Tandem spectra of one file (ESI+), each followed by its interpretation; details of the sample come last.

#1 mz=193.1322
strong (>30%): 164.1057 [C10H14NO+] 150.0901 [C9H12NO+]
medium (5-30%): 193.1320 [precursor] 176.1057 [C11H14NO+] 165.1070 148.1111 [C10H14N+] 136.1101 120.0799
weak (<5%): 151.1219 [C9H15N2+] 148.0742 136.0734 122.0592
-> C11H17N2O+; most likely C11H16N2O as [M+H]+. No structure assigned. Elutes at 3.3 min.

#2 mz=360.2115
strong (>30%): 215.1386 [C10H19N2O3+] 197.1266 102.0550 [C4H8NO2+] 86.0961 [C5H12N+]
medium (5-30%): 187.1449 183.1132 [C9H15N2O2+] 176.0922 [C7H14NO4+] 173.1290 170.1198 159.1124 [C7H15N2O2+] 159.0916 [C10H11N2+] 158.0812 [C7H12NO3+] 143.1174 [C7H15N2O+] 141.0654 [C6H9N2O2+] 132.0808 [C9H10N+] 129.1030 129.0659 [C5H9N2O2+] 120.0809 116.0698 [C5H10NO2+] 110.0705 [C5H8N3+] 84.0810 [C5H10N+] 84.0443 [C4H6NO+]
-> C16H30N3O6+; most likely C16H29N3O6 as [M+H]+. No structure assigned. Elutes at 2.0 min.
Possible structures for C16H29N3O6 [M+H]+ (probability): Glu-Ile-Val, CCC(C)C(NC(=O)C(N)CCC(=O)O)C(=O)NC(C(=O)O)C(C)C: 0.09; Glu-Leu-Val, CC(C)CC(NC(=O)C(N)CCC(=O)O)C(=O)NC(C(=O)O)C(C)C: 0.08; other: 0.83

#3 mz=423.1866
strong (>30%): 215.1364 120.0799
medium (5-30%): 322.1863 280.1290 [C13H18N3O4+] 263.1020 [C13H15N2O4+] 229.0966 [C13H13N2O2+] 213.1229 [C10H17N2O3+] 197.1272 [C10H17N2O2+] 182.0812 [C9H12NO3+] 175.1218 [C11H15N2+] 165.0539 [C9H9O3+] 156.0779 143.1166 [C7H15N2O+] 136.0753 [C8H10NO+] 133.0607 [C4H9N2O3+] 129.1012 129.0665 126.0547 [C6H8NO2+] 121.0829 110.0740 102.0547 [C4H8NO2+] 86.0960 [C5H12N+]
-> C19H27N4O7+; most likely C19H26N4O7 as [M+H]+. No structure assigned. Elutes at 2.3 min.
Possible structures for C19H26N4O7 [M+H]+ (probability): CC(=O)NC(C(=O)NC(Cc1ccccc1)C(=O)NC(CC(N)=O)C(=O)O)C(C)O (in silico): 0.10; other: 0.90

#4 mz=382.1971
strong (>30%): 173.1281 [C8H17N2O2+] 86.0955 [C5H12N+]
medium (5-30%): 272.1565 244.1714 226.1576 [C16H20N+] 213.1237 [C10H17N2O3+] 197.1293 183.1478 [C10H19N2O+] 169.1318 165.0544 [C9H9O3+] 159.0748 147.1131 [C6H15N2O2+] 141.1029 136.0746 [C8H10NO+] 130.0839 129.1025 128.1061 [C7H14NO+] 120.0812 110.0689 101.0704 [C4H9N2O+] 84.0810 [C5H10N+] 70.0669
-> C18H28N3O6+; most likely C18H27N3O6 as [M+H]+. No structure assigned. Elutes at 2.3 min.

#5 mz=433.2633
strong (>30%): 173.1273 [C8H17N2O2+] 86.0962 [C5H12N+]
medium (5-30%): 233.1479 [C10H21N2O4+] 201.1215 174.1307
weak (<5%): 215.1371 128.1062 [C7H14NO+]
-> C19H37N4O7+; most likely C19H36N4O7 as [M+H]+. No structure assigned. Elutes at 2.9 min.
Possible structures for C19H36N4O7 [M+H]+ (probability): CC(C)CC(NC(=O)C(NC(=O)C(N)C(C)O)C(C)C)C(=O)NC(C(=O)O)C(C)O (in silico): 0.08; CCC(C)C(NC(=O)C(NC(=O)C(N)C(C)O)C(C)C)C(=O)NC(C(=O)O)C(C)O (in silico): 0.03; other: 0.89

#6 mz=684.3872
strong (>30%): 472.2363 [C15H34N7O10+] 340.1845 227.1005
medium (5-30%): 684.3851 [precursor] 473.2402 457.2364 455.2113 [C20H31N4O8+] 439.2519 413.2364 392.2134 [C15H30N5O7+] 341.1862 246.1423 228.1044 215.1378 [C10H19N2O3+] 211.1414 199.1062 [C9H15N2O3+] 185.1645 [C10H21N2O+] 183.1478 143.1161 136.0750 [C8H10NO+] 133.0597 [C4H9N2O3+] 86.0965 [C5H12N+]
-> C31H54N7O10+; most likely C31H53N7O10 as [M+H]+. No structure assigned. Class: Carboxylic acids and derivatives. Elutes at 3.7 min.

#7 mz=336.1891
strong (>30%): 143.1165 [C7H15N2O+] 120.0797 86.0963 [C5H12N+]
medium (5-30%): 166.0848 [C9H12NO2+] 144.1194
weak (<5%): 171.1119 121.0822
-> C17H26N3O4+; most likely C17H25N3O4 as [M+H]+. No structure assigned. Elutes at 3.7 min.
Possible structures for C17H25N3O4 [M+H]+ (probability): Gly-Leu-Phe, CC(C)CC(NC(=O)CN)C(=O)NC(Cc1ccccc1)C(=O)O: 0.20; Leu-Gly-Phe, CC(C)CC(N)C(=O)NCC(=O)NC(Cc1ccccc1)C(=O)O: 0.05; Val-Ala-Phe, CC(NC(=O)C(N)C(C)C)C(=O)NC(Cc1ccccc1)C(=O)O: 0.04; other: 0.71

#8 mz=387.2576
strong (>30%): 171.1116 [C8H15N2O2+] 169.1325 [C9H17N2O+] 143.1172 [C7H15N2O+] 72.0810 [C4H10N+]
medium (5-30%): 272.1584 [C12H22N3O4+] 217.1533 [C10H21N2O3+] 211.1429 [C11H19N2O2+] 199.1076 [C9H15N2O3+] 197.1267 183.1493 [C10H19N2O+] 175.1112 [C12H15O+] 171.1490 [C9H19N2O+] 159.0776 147.1134 136.0753 [C8H10NO+] 131.0807 [C5H11N2O2+] 130.0874 129.1008 120.0788 110.0709 [C5H8N3+] 86.0962 [C5H12N+] 70.0651 [C4H8N+]
-> C18H35N4O5+; most likely C18H34N4O5 as [M+H]+. No structure assigned. Class: Polypeptides. Elutes at 3.0 min.
Possible structures for C18H34N4O5 [M+H]+ (probability): CC(N)C(=O)NC(C(=O)NC(C(=O)NC(C(=O)O)C(C)C)C(C)C)C(C)C (in silico): 0.04; CCC(C)C(NC(=O)CN)C(=O)NC(C(=O)NC(C(=O)O)C(C)C)C(C)C (in silico): 0.03; CC(C)CC(NC(=O)CN)C(=O)NC(C(=O)NC(C(=O)O)C(C)C)C(C)C (in silico): 0.03; other: 0.90

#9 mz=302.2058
strong (>30%): 143.1173 [C7H15N2O+] 86.0968 [C5H12N+]
medium (5-30%): 187.1039 173.1278 [C8H17N2O2+] 156.0729 147.1118 [C6H15N2O2+] 143.0815 [C6H11N2O2+] 136.0762 [C8H10NO+] 132.1015 [C6H14NO2+] 130.0860 [C6H12NO2+] 129.1016 129.0661 [C5H9N2O2+] 120.0813 110.0716 [C5H8N3+] 84.0808 [C5H10N+] 72.0814 [C4H10N+]
weak (<5%): 171.1130 [C8H15N2O2+] 156.1141 144.1142 102.0535 84.0439 [C4H6NO+] 70.0651 [C4H8N+]
-> C14H28N3O4+; most likely C14H27N3O4 as [M+H]+. No structure assigned. Elutes at 2.4 min.
Possible structures for C14H27N3O4 [M+H]+ (probability): Ala-Val-Leu, CC(C)CC(NC(=O)C(NC(=O)C(C)N)C(C)C)C(=O)O: 0.19; Ala-Val-Ile, CCC(C)C(NC(=O)C(NC(=O)C(C)N)C(C)C)C(=O)O: 0.11; other: 0.70

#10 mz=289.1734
strong (>30%): 176.0899 158.0801 [C7H12NO3+] 86.0958 [C5H12N+] 84.0440 [C4H6NO+]
medium (5-30%): 177.0952 175.1196 159.0818 130.0867 [C6H12NO2+] 129.1013 120.0799 110.0714 102.0544 [C4H8NO2+] 84.0805 [C5H10N+]
weak (<5%): 201.1245 158.1175 [C8H16NO2+] 156.0761 147.1134 [C6H15N2O2+] 136.0733 130.0452 112.0868 87.1009 72.0805 [C4H10N+]
-> C13H25N2O5+; most likely C13H24N2O5 as [M+H]+. No structure assigned. Class: Carboxylic acids and derivatives. Elutes at 3.0 min.
Possible structures for C13H24N2O5 [M+H]+ (probability): CCOC(=O)C(CCC(=O)O)NC(=O)C(N)C(C)CC (in silico): 0.13; other: 0.87

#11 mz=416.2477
strong (>30%): 200.1381 [C9H18N3O2+] 183.1121 [C9H15N2O2+] 173.1272 [C8H17N2O2+] 158.0799 [C7H12NO3+] 155.1172 [C8H15N2O+] 86.0961 [C5H12N+]
medium (5-30%): 228.1330 [C10H18N3O3+] 215.1376 [C10H19N2O3+] 201.1226 [C9H17N2O3+] 197.1281 [C10H17N2O2+] 175.1080 [C7H15N2O3+] 173.0911 [C7H13N2O3+] 171.1124 [C8H15N2O2+] 159.0783 143.1169 [C7H15N2O+] 141.1013 [C7H13N2O+] 136.0743 129.1012 120.0808 116.0696 [C5H10NO2+] 110.0699 70.0658 [C4H8N+]
-> C18H34N5O6+; most likely C18H33N5O6 as [M+H]+. No structure assigned. Class: Polypeptides. Elutes at 3.0 min.

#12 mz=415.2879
strong (>30%): 213.1582 [C11H21N2O2+] 185.1637 [C10H21N2O+] 86.0963 [C5H12N+]
medium (5-30%): 272.1590 [C12H22N3O4+] 215.1367 203.1376 [C9H19N2O3+] 201.1221 [C9H17N2O3+] 197.1277 [C10H17N2O2+] 186.1675 173.1267 169.1324 [C9H17N2O+] 159.1116 [C7H15N2O2+] 136.0738 129.1008 120.0802 110.0710 [C5H8N3+] 72.0810 [C4H10N+] 70.0653 [C4H8N+]
weak (<5%): 217.1324 [C13H17N2O+] 214.1614 185.0914 [C8H13N2O3+] 87.1000
-> C20H39N4O5+; most likely C20H38N4O5 as [M+H]+. No structure assigned. Elutes at 3.4 min.

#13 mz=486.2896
strong (>30%): 268.1634 [C13H22N3O3+] 197.1275 [C10H17N2O2+] 169.0964 [C8H13N2O2+] 141.1007
medium (5-30%): 486.2918 [precursor] 415.2518 [C19H35N4O6+] 381.2466 353.2523 310.2148 269.1703 [C10H25N2O6+] 240.1705 [C12H22N3O2+] 229.1531 [C11H21N2O3+] 219.1343 [C9H19N2O4+] 215.1385 [C10H19N2O3+] 201.1243 185.1640 [C10H21N2O+] 170.0985 169.1326 [C9H17N2O+] 136.0732 129.1022 86.0969 [C5H12N+] 70.0654 [C4H8N+]
-> C22H40N5O7+; most likely C22H39N5O7 as [M+H]+. No structure assigned. Class: Polypeptides. Elutes at 2.6 min.

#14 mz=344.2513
strong (>30%): 157.0968 [C7H13N2O2+] 129.1008 120.0790 110.0698 86.0962 [C5H12N+] 72.0813 [C4H10N+] 70.0662
medium (5-30%): 257.1842 [C13H25N2O3+] 201.1203 199.1798 [C11H23N2O+] 197.1272 [C10H17N2O2+] 185.1638 [C10H21N2O+] 183.1459 175.1181 169.1310 159.0926 136.0746 [C8H10NO+] 130.0884 130.0627 112.0858 [C5H10N3+] 84.0807 [C5H10N+] 84.0438 [C4H6NO+]
-> C17H34N3O4+; most likely C17H33N3O4 as [M+H]+. No structure assigned. Elutes at 3.7 min.

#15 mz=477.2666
strong (>30%): 279.1319 [C14H19N2O4+] 199.1427 [C10H19N2O2+] 171.1479 [C9H19N2O+] 136.0745 [C8H10NO+] 116.0697 [C5H10NO2+]
medium (5-30%): 280.1349 172.1511 137.0777 72.0811 [C4H10N+]
weak (<5%): 262.1060 235.1424 [C13H19N2O2+] 200.1453 187.1423
-> C24H37N4O6+; most likely C24H36N4O6 as [M+H]+. No structure assigned. Elutes at 3.3 min.
Possible structures for C24H36N4O6 [M+H]+ (probability): CC(C)C(N)C(=O)NC(C(=O)NC(Cc1ccc(O)cc1)C(=O)N1CCCC1C(=O)O)C(C)C (in silico): 0.22; other: 0.78

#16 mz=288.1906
strong (>30%): 158.0801 [C7H12NO3+] 129.1013 86.0962 [C5H12N+]
medium (5-30%): 175.1076 [C7H15N2O3+] 159.0862 157.1328 [C8H17N2O+] 157.0954 143.1169 [C7H15N2O+] 132.1027 130.1036 120.0803 84.0808 [C5H10N+] 84.0449 [C4H6NO+] 72.0810 [C4H10N+]
weak (<5%): 130.0861 [C6H12NO2+] 130.0502 110.0703 [C5H8N3+] 70.0663
-> C13H26N3O4+; most likely C13H25N3O4 as [M+H]+. No structure assigned. Class: Carboxylic acids and derivatives. Elutes at 2.5 min.

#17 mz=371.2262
strong (>30%): 157.0963 [C7H13N2O2+] 129.1012 116.0696 [C5H10NO2+]
medium (5-30%): 215.1361 175.1169 156.0748 155.0822 147.1120 [C6H15N2O2+] 136.0757 [C8H10NO+] 130.0871 120.0809 110.0705 [C5H8N3+] 86.0973 84.0804 [C5H10N+] 72.0807 [C4H10N+] 70.0655 [C4H8N+]
weak (<5%): 226.1155 159.0901 157.1327 [C8H17N2O+] 130.0669 129.0649 [C5H9N2O2+] 84.0421
-> C17H31N4O5+; most likely C17H30N4O5 as [M+H]+. No structure assigned. Elutes at 3.1 min.
Possible structures for C17H30N4O5 [M+H]+ (probability): CC(C)C(NC(=O)CN)C(=O)NC(C(=O)N1CCCC1C(=O)O)C(C)C (in silico): 0.18; other: 0.82

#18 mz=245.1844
strong (>30%): 120.0800 86.0966 [C5H12N+]
medium (5-30%): 132.1022 [C6H14NO2+] 129.0997 103.0535 [C8H7+] 84.0809 [C5H10N+] 84.0445 [C4H6NO+] 70.0662
weak (<5%): 175.1175 143.1146 116.0699 [C5H10NO2+] 112.0877 87.0985
-> Composition C12H25N2O3+; not identified further. Class: Carboxylic acids and derivatives. Possibly formed in the source. Elutes at 3.0 min.

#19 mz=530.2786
strong (>30%): 312.1535 [C14H22N3O5+] 213.0854 [C9H13N2O4+] 185.0916 [C8H13N2O3+]
medium (5-30%): 425.2372 [C20H33N4O6+] 313.1581 300.1555 [C13H22N3O5+] 294.1468 284.1593 [C13H22N3O4+] 229.1188 [C10H17N2O4+] 223.1555 [C11H19N4O+] 219.1342 [C9H19N2O4+] 214.0872 201.1193 197.1289 [C10H17N2O2+] 196.0582 186.0917 [C12H12NO+] 169.1328 [C9H17N2O+] 169.0934 155.0826 129.1010 110.0705 [C5H8N3+] 86.0954 [C5H12N+]
-> C23H40N5O9+; most likely C23H39N5O9 as [M+H]+. No structure assigned. Elutes at 2.6 min.

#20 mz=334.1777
strong (>30%): 187.1069 [C8H15N2O3+] 173.1277 [C8H17N2O2+] 157.1333 [C8H17N2O+] 129.1023 86.0966 [C5H12N+]
medium (5-30%): 332.1862 188.1111 188.0709 176.0904 [C7H14NO4+] 158.1370 158.0818 150.0562 149.0595 [C9H9O2+] 146.0617 142.0857 [C7H12NO2+] 136.0777 [C5H14NOS+] 133.0327 127.0860 [C6H11N2O+] 120.0799 110.0708 [C5H8N3+] 84.0815 [C5H10N+] 84.0445 [C4H6NO+]
-> C14H28N3O4S+; most likely C14H27N3O4S as [M+H]+. No structure assigned. Elutes at 2.1 min.

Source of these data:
Source given for the study: food metagenome
Acquired on: maXis
Preparation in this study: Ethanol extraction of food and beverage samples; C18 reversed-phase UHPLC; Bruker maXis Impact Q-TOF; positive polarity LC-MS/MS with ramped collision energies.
Extract: ethanol
Method: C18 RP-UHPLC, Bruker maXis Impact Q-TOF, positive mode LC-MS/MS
Material: food and beverage
Project: Global Foodomics dataset 3500
Keywords: food
MassIVE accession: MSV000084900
